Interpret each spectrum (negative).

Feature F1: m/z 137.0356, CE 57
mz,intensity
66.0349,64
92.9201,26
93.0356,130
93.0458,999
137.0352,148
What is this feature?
C6H5N2O2-; most likely C6H6N2O2 as [M-H]-. No structure assigned. Estimated probability 1.00. Observed at 99 s.
Peaks: 137.0352 C6H5N2O2- precursor; 93.0458 C5H5N2- (loss of CO2); 66.0349 C4H4N- (loss of C2HNO2)
Candidates for C6H6N2O2 [M-H]-, with the chance of each: Urocanic acid, O=C(O)C=Cc1cnc[nH]1 11%; 2-aminonicotinic acid, Nc1ncccc1C(=O)O 8%; none of these 81%

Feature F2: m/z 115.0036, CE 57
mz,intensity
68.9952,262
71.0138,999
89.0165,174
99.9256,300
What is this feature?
Composition C4H3O4-; not identified further. Estimated probability 1.00. Observed at 99 s.
Peaks: 71.0138 C3H3O2- (loss of CO2)

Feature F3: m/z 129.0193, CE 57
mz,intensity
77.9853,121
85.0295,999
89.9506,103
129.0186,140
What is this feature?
C5H5O4-; most likely C5H6O4 as [M-H]-. No structure assigned. Estimated probability 0.94. Observed at 101 s.
Peaks: 129.0186 C5H5O4- precursor; 85.0295 C4H5O2- (loss of CO2)
Candidates for C5H6O4 [M-H]-, with the chance of each: Itaconic acid, C=C(CC(=O)O)C(=O)O 13%; none of these 87%

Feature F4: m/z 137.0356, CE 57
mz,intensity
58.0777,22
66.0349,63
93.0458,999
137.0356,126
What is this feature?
C6H5N2O2-; most likely C6H6N2O2 as [M-H]-. No structure assigned. Estimated probability 0.98. Observed at 103 s.
Peaks: 137.0356 C6H5N2O2- precursor; 93.0458 C5H5N2- (loss of CO2); 66.0349 C4H4N- (loss of C2HNO2)
Candidates for C6H6N2O2 [M-H]-, with the chance of each: 2-aminonicotinic acid, Nc1ncccc1C(=O)O 34%; Urocanic acid, O=C(O)C=Cc1cnc[nH]1 7%; 6-aminonicotinic acid, Nc1ccc(C(=O)O)cn1 5%; none of these 54%

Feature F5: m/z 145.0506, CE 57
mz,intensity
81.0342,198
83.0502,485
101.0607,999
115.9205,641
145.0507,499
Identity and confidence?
Composition C6H9O4-; not identified further. Class: Fatty Acyls. Estimated probability 1.00. Observed at 117 s.
Peaks: 145.0507 C6H9O4- precursor; 101.0607 C5H9O2- (loss of CO2); 83.0502 C5H7O- (loss of CH2O3); 81.0342 C5H5O- (loss of CH2O2 + H2O)

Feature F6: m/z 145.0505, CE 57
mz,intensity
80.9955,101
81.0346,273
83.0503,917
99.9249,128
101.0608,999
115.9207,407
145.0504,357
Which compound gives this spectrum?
Composition C6H9O4-; not identified further. Class: Fatty Acyls. Estimated probability 1.00. Observed at 126 s.
Peaks: 145.0504 C6H9O4- precursor; 101.0608 C5H9O2- (loss of CO2); 83.0503 C5H7O- (loss of CH2O3); 81.0346 C5H5O- (loss of CH2O2 + H2O)

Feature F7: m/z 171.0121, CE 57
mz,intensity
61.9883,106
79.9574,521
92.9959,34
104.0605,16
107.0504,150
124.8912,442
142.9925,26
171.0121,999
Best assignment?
Composition C7H7O3S-; not identified further. Class: Benzene and substituted derivatives. Estimated probability 1.00. Observed at 136 s.
Peaks: 171.0121 C7H7O3S- precursor; 107.0504 C7H7O- (loss of O2S)

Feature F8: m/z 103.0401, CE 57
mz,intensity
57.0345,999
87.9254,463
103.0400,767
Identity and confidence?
Composition C4H7O3-; not identified further. Estimated probability 1.00. Observed at 147 s.
Peaks: 103.0400 C4H7O3- precursor; 57.0345 C3H5O- (loss of CH2O2)

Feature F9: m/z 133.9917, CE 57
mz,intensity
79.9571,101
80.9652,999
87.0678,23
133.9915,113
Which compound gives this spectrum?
C3H4NO3S-; most likely C3H5NO3S as [M-H]-. No structure assigned. Estimated probability 0.91. Observed at 154 s.
Peaks: 133.9915 C3H4NO3S- precursor; 80.9652 HO3S- (loss of C3H3N)
Candidates for C3H5NO3S [M-H]-, with the chance of each: 2-cyanoethanesulfonic acid, N#CCCS(=O)(=O)O 48%; none of these 52%

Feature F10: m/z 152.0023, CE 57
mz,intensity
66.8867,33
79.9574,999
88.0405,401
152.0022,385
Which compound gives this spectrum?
C3H6NO4S-; most likely C3H7NO4S as [M-H]-. No structure assigned. Estimated probability 0.90. Observed at 158 s.
Peaks: 152.0022 C3H6NO4S- precursor; 88.0405 C3H6NO2- (loss of O2S)
Candidates for C3H7NO4S [M-H]-, with the chance of each: 2-(methylamino)-2-oxoethanesulfonic acid, CNC(=O)CS(=O)(=O)O 27%; 1-amino-1-oxopropane-2-sulfonic acid, CC(C(N)=O)S(=O)(=O)O 4%; 2-hydroxyiminopropane-1-sulfonic acid, CC(CS(=O)(=O)O)=NO 3%; none of these 66%

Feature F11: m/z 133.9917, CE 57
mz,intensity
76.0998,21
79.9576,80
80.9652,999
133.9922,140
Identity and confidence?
C3H4NO3S-; most likely C3H5NO3S as [M-H]-. No structure assigned. Estimated probability 0.90. Observed at 163 s.
Peaks: 133.9922 C3H4NO3S- precursor; 80.9652 HO3S- (loss of C3H3N)
Candidates for C3H5NO3S [M-H]-, with the chance of each: 2-cyanoethanesulfonic acid, N#CCCS(=O)(=O)O 48%; 1-cyanoethyl hydrogen sulfite, CC(C#N)OS(=O)O 4%; prop-2-ynylsulfamic acid, C#CCNS(=O)(=O)O 3%; none of these 45%

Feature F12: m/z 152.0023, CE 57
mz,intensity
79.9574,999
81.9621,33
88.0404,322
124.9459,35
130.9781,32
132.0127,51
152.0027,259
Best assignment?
C3H6NO4S-; most likely C3H7NO4S as [M-H]-. No structure assigned. Estimated probability 0.99. Observed at 167 s.
Peaks: 152.0027 C3H6NO4S- precursor; 88.0404 C3H6NO2- (loss of O2S)
Candidates for C3H7NO4S [M-H]-, with the chance of each: 2-amino-1-oxopropane-1-sulfonic acid, CC(N)C(=O)S(=O)(=O)O 32%; dimethylamino(oxo)methanesulfonic acid, CN(C)C(=O)S(=O)(=O)O 13%; 2-(methylamino)-2-oxoethanesulfonic acid, CNC(=O)CS(=O)(=O)O 7%; none of these 48%

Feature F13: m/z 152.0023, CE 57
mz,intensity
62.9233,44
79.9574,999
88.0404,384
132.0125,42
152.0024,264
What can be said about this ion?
C3H6NO4S-; most likely C3H7NO4S as [M-H]-. No structure assigned. Estimated probability 0.99. Observed at 171 s.
Peaks: 152.0024 C3H6NO4S- precursor; 88.0404 C3H6NO2- (loss of O2S)
Candidates for C3H7NO4S [M-H]-, with the chance of each: 2-amino-1-oxopropane-1-sulfonic acid, CC(N)C(=O)S(=O)(=O)O 32%; dimethylamino(oxo)methanesulfonic acid, CN(C)C(=O)S(=O)(=O)O 13%; 2-(methylamino)-2-oxoethanesulfonic acid, CNC(=O)CS(=O)(=O)O 7%; none of these 48%

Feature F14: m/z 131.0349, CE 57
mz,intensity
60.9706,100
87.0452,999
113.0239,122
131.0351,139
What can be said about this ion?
C5H7O4-; most likely C5H8O4 as [M-H]-. No structure assigned. Estimated probability 0.96. Observed at 173 s.
Peaks: 131.0351 C5H7O4- precursor; 113.0239 C5H5O3- (loss of H2O); 87.0452 C4H7O2- (loss of CO2)
Candidates for C5H8O4 [M-H]-, with the chance of each: Glutaric acid, O=C(O)CCCC(=O)O 36%; 2-hydroxy-2-methyl-3-oxobutanoic acid, CC(=O)C(C)(O)C(=O)O 8%; Dimethylmalonic acid, CC(C)(C(=O)O)C(=O)O 5%; none of these 51%

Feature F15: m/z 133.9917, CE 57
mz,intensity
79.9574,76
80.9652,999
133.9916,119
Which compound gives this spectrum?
C3H4NO3S-; most likely C3H5NO3S as [M-H]-. No structure assigned. Estimated probability 0.90. Observed at 180 s.
Peaks: 133.9916 C3H4NO3S- precursor; 80.9652 HO3S- (loss of C3H3N)
Candidates for C3H5NO3S [M-H]-, with the chance of each: 2-cyanoethanesulfonic acid, N#CCCS(=O)(=O)O 48%; 1-cyanoethyl hydrogen sulfite, CC(C#N)OS(=O)O 3%; none of these 49%

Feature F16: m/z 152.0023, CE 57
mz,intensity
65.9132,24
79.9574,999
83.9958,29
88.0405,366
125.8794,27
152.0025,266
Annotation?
C3H6NO4S-; most likely C3H7NO4S as [M-H]-. No structure assigned. Estimated probability 0.92. Observed at 185 s.
Peaks: 152.0025 C3H6NO4S- precursor; 88.0405 C3H6NO2- (loss of O2S)

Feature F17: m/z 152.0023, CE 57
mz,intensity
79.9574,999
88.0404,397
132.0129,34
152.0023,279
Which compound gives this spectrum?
C3H6NO4S-; most likely C3H7NO4S as [M-H]-. No structure assigned. Estimated probability 0.99. Observed at 193 s.
Peaks: 152.0023 C3H6NO4S- precursor; 88.0404 C3H6NO2- (loss of O2S)
Candidates for C3H7NO4S [M-H]-, with the chance of each: 2-amino-1-oxopropane-1-sulfonic acid, CC(N)C(=O)S(=O)(=O)O 32%; dimethylamino(oxo)methanesulfonic acid, CN(C)C(=O)S(=O)(=O)O 13%; 2-(methylamino)-2-oxoethanesulfonic acid, CNC(=O)CS(=O)(=O)O 7%; none of these 48%

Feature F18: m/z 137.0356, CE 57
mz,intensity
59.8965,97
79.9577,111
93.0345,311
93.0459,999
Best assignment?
C6H5N2O2-; most likely C6H6N2O2 as [M-H]-. No structure assigned. Estimated probability 0.92. Observed at 199 s.
Peaks: 93.0459 C5H5N2- (loss of CO2)
Candidates for C6H6N2O2 [M-H]-, with the chance of each: Urocanic acid, O=C(O)C=Cc1cnc[nH]1 18%; 2-aminonicotinic acid, Nc1ncccc1C(=O)O 8%; 6-aminonicotinic acid, Nc1ccc(C(=O)O)cn1 3%; none of these 71%

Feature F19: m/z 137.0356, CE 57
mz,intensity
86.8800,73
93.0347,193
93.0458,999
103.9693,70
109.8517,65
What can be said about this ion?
C6H5N2O2-; most likely C6H6N2O2 as [M-H]-. No structure assigned. Estimated probability 0.98. Observed at 203 s.
Peaks: 93.0458 C5H5N2- (loss of CO2)
Candidates for C6H6N2O2 [M-H]-, with the chance of each: Urocanic acid, O=C(O)C=Cc1cnc[nH]1 30%; 6-aminonicotinic acid, Nc1ccc(C(=O)O)cn1 7%; 2-aminonicotinic acid, Nc1ncccc1C(=O)O 5%; none of these 58%

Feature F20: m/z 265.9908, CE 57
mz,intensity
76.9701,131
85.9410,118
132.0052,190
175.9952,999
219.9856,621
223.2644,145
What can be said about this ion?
The ion is best explained as C6H8N3O5S2-. Observed at 205 s.
Peaks: 219.9856 C5H6N3O3S2- (loss of CH2O2); 175.9952 C4H6N3OS2- (loss of C2H2O4); 76.9701 CHO2S-

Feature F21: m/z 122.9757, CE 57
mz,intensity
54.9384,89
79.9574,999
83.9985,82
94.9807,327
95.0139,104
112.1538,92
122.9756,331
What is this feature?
C2H3O4S-; most likely C2H4O4S as [M-H]-. No structure assigned. Class: Organic sulfonic acids and derivatives. Estimated probability 0.97. Observed at 213 s.
Peaks: 122.9756 C2H3O4S- precursor; 94.9807 CH3O3S- (loss of CO)
Candidates for C2H4O4S [M-H]-, with the chance of each: Sulfoacetaldehyde, O=CCS(=O)(=O)O 48%; oxirane-2-sulfonic acid, O=S(=O)(O)C1CO1 4%; none of these 48%

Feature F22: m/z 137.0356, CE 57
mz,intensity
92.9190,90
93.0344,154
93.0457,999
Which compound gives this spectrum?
Composition C6H5N2O2-; not identified further. Estimated probability 1.00. Observed at 216 s.
Peaks: 93.0457 C5H5N2- (loss of CO2)

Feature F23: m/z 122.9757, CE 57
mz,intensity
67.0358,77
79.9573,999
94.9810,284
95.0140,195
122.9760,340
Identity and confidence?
C2H3O4S-; most likely C2H4O4S as [M-H]-. No structure assigned. Class: Organic sulfonic acids and derivatives. Estimated probability 0.97. Observed at 220 s.
Peaks: 122.9760 C2H3O4S- precursor; 94.9810 CH3O3S- (loss of CO)
Candidates for C2H4O4S [M-H]-, with the chance of each: Sulfoacetaldehyde, O=CCS(=O)(=O)O 48%; oxirane-2-sulfonic acid, O=S(=O)(O)C1CO1 4%; none of these 48%

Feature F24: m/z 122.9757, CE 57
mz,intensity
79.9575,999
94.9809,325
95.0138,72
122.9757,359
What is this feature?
C2H3O4S-; most likely C2H4O4S as [M-H]-. No structure assigned. Class: Organic sulfonic acids and derivatives. Estimated probability 0.99. Observed at 228 s.
Peaks: 122.9757 C2H3O4S- precursor; 94.9809 CH3O3S- (loss of CO)
Candidates for C2H4O4S [M-H]-, with the chance of each: Sulfoacetaldehyde, O=CCS(=O)(=O)O 48%; oxirane-2-sulfonic acid, O=S(=O)(O)C1CO1 4%; none of these 48%

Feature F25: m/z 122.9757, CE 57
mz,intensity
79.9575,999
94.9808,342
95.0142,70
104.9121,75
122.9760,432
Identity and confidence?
C2H3O4S-; most likely C2H4O4S as [M-H]-. No structure assigned. Class: Organic sulfonic acids and derivatives. Estimated probability 0.98. Observed at 233 s.
Peaks: 122.9760 C2H3O4S- precursor; 94.9808 CH3O3S- (loss of CO)
Candidates for C2H4O4S [M-H]-, with the chance of each: Sulfoacetaldehyde, O=CCS(=O)(=O)O 48%; oxirane-2-sulfonic acid, O=S(=O)(O)C1CO1 4%; none of these 48%

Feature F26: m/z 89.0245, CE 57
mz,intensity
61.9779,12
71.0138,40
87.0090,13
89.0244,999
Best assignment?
C3H5O3-; most likely C3H6O3 as [M-H]-. No structure assigned. Estimated probability 0.90. Observed at 242 s.
Peaks: 89.0244 C3H5O3- precursor; 71.0138 C3H3O2- (loss of H2O)
Candidates for C3H6O3 [M-H]-, with the chance of each: 1,1-dihydroxypropan-2-one, CC(=O)C(O)O 28%; Dihydroxyacetone, O=C(CO)CO 11%; prop-2-ene-1,1,2-triol, C=C(O)C(O)O 10%; Lactic acid, CC(O)C(=O)O 10%; Methoxyacetic acid, COCC(=O)O 7%; none of these 34%

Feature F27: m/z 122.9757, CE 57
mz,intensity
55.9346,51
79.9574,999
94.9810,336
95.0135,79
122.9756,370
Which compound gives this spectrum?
C2H3O4S-; most likely C2H4O4S as [M-H]-. No structure assigned. Class: Organic sulfonic acids and derivatives. Estimated probability 0.99. Observed at 250 s.
Peaks: 122.9756 C2H3O4S- precursor; 94.9810 CH3O3S- (loss of CO)
Candidates for C2H4O4S [M-H]-, with the chance of each: Sulfoacetaldehyde, O=CCS(=O)(=O)O 48%; oxirane-2-sulfonic acid, O=S(=O)(O)C1CO1 4%; none of these 48%

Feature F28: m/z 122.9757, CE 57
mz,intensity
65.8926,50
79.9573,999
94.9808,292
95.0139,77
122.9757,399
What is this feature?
C2H3O4S-; most likely C2H4O4S as [M-H]-. No structure assigned. Class: Organic sulfonic acids and derivatives. Estimated probability 0.99. Observed at 254 s.
Peaks: 122.9757 C2H3O4S- precursor; 94.9808 CH3O3S- (loss of CO)
Candidates for C2H4O4S [M-H]-, with the chance of each: Sulfoacetaldehyde, O=CCS(=O)(=O)O 48%; oxirane-2-sulfonic acid, O=S(=O)(O)C1CO1 4%; none of these 48%

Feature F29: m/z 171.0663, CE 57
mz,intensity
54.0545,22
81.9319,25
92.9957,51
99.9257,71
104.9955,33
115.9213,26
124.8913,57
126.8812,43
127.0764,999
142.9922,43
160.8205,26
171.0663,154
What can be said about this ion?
C8H11O4-; most likely C8H12O4 as [M-H]-. No structure assigned. Estimated probability 0.98. Observed at 257 s.
Peaks: 171.0663 C8H11O4- precursor; 127.0764 C7H11O2- (loss of CO2)
Candidates for C8H12O4 [M-H]-, with the chance of each: 1,4-Cyclohexanedicarboxylic acid, O=C(O)C1CCC(C(=O)O)CC1 30%; 1,3-Cyclohexanedicarboxylic acid, O=C(O)C1CCCC(C(=O)O)C1 6%; cyclohexane-1,1-dicarboxylic acid, O=C(O)C1(C(=O)O)CCCCC1 5%; 1,2-Cyclohexanedicarboxylic acid, O=C(O)C1CCCCC1C(=O)O 4%; none of these 55%

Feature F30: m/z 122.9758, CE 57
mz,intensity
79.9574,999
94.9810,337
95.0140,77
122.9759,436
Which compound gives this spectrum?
C2H3O4S-; most likely C2H4O4S as [M-H]-. No structure assigned. Class: Organic sulfonic acids and derivatives. Estimated probability 0.99. Observed at 258 s.
Peaks: 122.9759 C2H3O4S- precursor; 94.9810 CH3O3S- (loss of CO)
Candidates for C2H4O4S [M-H]-, with the chance of each: Sulfoacetaldehyde, O=CCS(=O)(=O)O 48%; oxirane-2-sulfonic acid, O=S(=O)(O)C1CO1 4%; none of these 48%

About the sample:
Instrument: Thermo Q Exactive HF hybrid Orbitrap
Run type: blank
Project: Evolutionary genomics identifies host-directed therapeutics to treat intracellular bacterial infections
